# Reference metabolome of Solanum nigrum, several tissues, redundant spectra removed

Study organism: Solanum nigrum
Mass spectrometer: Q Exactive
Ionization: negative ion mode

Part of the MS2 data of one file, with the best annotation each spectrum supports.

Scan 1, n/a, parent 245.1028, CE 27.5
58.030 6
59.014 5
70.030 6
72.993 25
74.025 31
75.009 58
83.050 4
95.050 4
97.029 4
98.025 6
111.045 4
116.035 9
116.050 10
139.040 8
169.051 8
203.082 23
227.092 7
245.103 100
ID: Ion formula C11H17O6-; adduct and structure open. (p = 0.96)

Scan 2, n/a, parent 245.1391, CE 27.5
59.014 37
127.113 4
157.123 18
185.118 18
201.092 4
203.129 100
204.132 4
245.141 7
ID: Ion formula C12H21O5-; adduct and structure open. (p = 1.00)

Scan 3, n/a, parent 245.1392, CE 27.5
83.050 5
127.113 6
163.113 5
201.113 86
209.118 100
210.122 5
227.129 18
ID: Ion C12H21O5-, likely [M-H]- of C12H22O5; structure open. (p = 1.00)

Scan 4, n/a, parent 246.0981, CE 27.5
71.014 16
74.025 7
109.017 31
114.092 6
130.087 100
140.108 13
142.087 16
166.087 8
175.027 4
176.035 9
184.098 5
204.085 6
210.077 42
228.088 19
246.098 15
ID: Ion C10H16NO6-, likely [M-H]- of C10H17NO6; structure open. Likely class: Carboxylic acids and derivatives. (p = 0.97).
Possible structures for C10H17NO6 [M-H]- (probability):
- CCC(C)C(NC(=O)CC(O)C(=O)O)C(=O)O 23%
- CCC(C)C(NC(=O)C(O)CC(=O)O)C(=O)O (in silico) 5%
- none of these 72%

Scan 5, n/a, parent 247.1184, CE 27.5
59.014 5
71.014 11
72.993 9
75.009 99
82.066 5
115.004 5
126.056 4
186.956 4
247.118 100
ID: Ion C11H19O6-, likely [M-H]- of C11H20O6; structure open. (p = 0.93).
Possible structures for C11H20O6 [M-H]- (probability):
- 2,3-dihydroxyundecanedioic acid, O=C(O)CCCCCCCC(O)C(O)C(=O)O 11%
- CCC(C)(C)C1OC(C(=O)O)C(O)C(O)C1O 6%
- 3,4,5-trihydroxy-6-pentan-2-yloxane-2-carboxylic acid, CCCC(C)C1OC(C(=O)O)C(O)C(O)C1O 3%
- none of these 80%

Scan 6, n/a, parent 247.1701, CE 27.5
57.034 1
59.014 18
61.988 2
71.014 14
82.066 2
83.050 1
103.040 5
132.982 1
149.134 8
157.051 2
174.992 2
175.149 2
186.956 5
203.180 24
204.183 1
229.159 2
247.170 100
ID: Ion formula C16H23O2-; adduct and structure open. (p = 1.00)

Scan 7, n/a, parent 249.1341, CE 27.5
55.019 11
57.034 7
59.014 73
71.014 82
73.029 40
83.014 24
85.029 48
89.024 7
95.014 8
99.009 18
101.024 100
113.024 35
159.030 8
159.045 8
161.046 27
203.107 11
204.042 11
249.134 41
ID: Ion C11H21O6-, likely [M-H]- of C11H22O6; structure open. (p = 0.98)

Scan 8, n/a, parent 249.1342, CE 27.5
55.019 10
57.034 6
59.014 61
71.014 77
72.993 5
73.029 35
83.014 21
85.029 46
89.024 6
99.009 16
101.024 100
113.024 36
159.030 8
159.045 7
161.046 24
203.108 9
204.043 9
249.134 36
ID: Ion C11H21O6-, likely [M-H]- of C11H22O6; structure open. (p = 0.98)

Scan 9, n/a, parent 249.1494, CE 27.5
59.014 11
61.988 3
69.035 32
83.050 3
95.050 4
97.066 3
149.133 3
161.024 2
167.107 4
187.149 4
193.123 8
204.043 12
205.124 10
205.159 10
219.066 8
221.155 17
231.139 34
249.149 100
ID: Ion C15H21O3-, likely [M-H]- of C15H22O3; structure open. (p = 0.97)

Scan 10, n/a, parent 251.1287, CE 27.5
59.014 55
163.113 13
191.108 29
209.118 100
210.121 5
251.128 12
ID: Ion formula C14H19O4-; adduct and structure open. (p = 0.97)

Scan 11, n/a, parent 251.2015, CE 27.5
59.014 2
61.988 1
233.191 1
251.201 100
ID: Ion formula C16H27O2-; adduct and structure open. (p = 0.99)

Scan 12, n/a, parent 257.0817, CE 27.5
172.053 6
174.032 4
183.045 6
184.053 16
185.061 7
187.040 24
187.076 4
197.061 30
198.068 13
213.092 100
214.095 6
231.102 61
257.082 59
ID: Ion formula C15H13O4-; adduct and structure open. (p = 1.00)

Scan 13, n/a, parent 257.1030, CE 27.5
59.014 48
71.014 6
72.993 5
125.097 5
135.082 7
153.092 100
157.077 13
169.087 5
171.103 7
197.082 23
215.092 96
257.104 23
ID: Ion formula C12H17O6-; adduct and structure open. (p = 1.00)

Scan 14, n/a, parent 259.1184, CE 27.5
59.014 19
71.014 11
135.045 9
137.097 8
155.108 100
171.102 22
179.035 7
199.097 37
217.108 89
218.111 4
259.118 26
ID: Ion formula C12H19O6-; adduct and structure open. (p = 1.00)

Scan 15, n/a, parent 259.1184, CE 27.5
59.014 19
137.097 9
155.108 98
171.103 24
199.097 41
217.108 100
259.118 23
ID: Ion formula C12H19O6-; adduct and structure open. (p = 1.00)

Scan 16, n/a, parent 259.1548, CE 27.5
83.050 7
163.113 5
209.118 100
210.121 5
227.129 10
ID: Ion C13H23O5-, likely [M-H]- of C13H24O5; structure open. (p = 0.99)

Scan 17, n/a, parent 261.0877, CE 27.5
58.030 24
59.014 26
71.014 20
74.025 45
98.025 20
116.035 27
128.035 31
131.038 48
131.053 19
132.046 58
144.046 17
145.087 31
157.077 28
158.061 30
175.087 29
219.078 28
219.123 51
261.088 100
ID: Ion formula C13H13N2O4-; adduct and structure open. (p = 1.00)

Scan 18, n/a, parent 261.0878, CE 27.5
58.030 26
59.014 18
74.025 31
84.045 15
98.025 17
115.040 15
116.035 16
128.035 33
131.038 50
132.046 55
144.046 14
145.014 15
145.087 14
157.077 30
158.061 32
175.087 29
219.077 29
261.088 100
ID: Ion formula C13H13N2O4-; adduct and structure open. (p = 1.00)

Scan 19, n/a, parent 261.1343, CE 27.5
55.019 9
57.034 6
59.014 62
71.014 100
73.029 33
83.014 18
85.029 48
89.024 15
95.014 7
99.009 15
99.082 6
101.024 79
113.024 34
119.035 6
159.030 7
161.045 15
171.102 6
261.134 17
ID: Ion C12H21O6-, likely [M-H]- of C12H22O6; structure open. (p = 0.99)

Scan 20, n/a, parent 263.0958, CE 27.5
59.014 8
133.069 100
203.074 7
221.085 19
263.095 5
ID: Ion C11H19O5S-, likely [M-H]- of C11H20O5S; structure open. Likely class: Carboxylic acids and derivatives. (p = 0.91)

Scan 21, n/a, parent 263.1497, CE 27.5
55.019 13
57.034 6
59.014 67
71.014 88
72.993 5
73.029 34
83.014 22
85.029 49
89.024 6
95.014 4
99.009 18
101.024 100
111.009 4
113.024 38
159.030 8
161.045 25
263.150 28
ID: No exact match. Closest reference: a known compound, CCCCCOC1(CO)OCC(O)C(O)C1O ([M-H]- 249.1344), shifted by +14.0157 (+CH2). Formula C12H24O6, [M-H]-. Probably one more CH2 (methylated form or homolog); the site is not known.

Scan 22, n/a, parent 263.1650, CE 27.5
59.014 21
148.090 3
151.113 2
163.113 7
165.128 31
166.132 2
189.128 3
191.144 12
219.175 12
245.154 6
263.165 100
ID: Ion C16H23O3-, likely [M-H]- of C16H24O3; structure open. (p = 0.98).
Possible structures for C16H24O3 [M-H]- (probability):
- dinor-OPDA, CCC=CCC1C(=O)C=CC1CCCCCC(=O)O 32%
- 7-(2-butyl-5-oxocyclopent-3-en-1-ylidene)heptanoic acid, CCCCC1C=CC(=O)C1=CCCCCCC(=O)O 17%
- none of these 51%

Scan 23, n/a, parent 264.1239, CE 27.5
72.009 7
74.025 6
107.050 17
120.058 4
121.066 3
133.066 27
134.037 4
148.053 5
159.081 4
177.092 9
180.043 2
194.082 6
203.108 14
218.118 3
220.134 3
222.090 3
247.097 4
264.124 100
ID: Ion formula C14H18NO4-; adduct and structure open. (p = 0.99)

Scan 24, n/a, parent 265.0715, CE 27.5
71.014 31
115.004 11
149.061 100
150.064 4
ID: Ion C13H13O6-, likely [M-H]- of C13H14O6; structure open. (p = 0.98).
Possible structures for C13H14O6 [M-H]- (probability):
- O=C(O)CC(OC(=O)CCc1ccccc1)C(=O)O (in silico) 16%
- none of these 84%

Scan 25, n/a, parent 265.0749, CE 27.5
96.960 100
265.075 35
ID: Ion C10H17O6S-, likely [M-H]- of C10H18O6S; structure open. (p = 0.99)

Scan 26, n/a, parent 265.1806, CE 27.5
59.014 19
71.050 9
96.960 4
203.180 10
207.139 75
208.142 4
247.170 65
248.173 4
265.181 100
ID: Ion formula C16H25O3-; adduct and structure open. (p = 1.00)

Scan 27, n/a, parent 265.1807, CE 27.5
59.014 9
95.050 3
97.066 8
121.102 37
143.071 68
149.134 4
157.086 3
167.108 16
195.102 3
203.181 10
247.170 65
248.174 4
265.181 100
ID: Ion formula C16H25O3-; adduct and structure open. (p = 1.00)

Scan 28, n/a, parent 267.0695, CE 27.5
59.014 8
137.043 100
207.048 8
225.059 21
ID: Ion C13H15O4S-, likely [M-H]- of C13H16O4S; structure open. (p = 0.97)

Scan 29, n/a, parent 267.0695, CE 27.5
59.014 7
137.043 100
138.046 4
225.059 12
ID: Ion C13H15O4S-, likely [M-H]- of C13H16O4S; structure open. Likely class: Benzene and substituted derivatives. (p = 0.97)
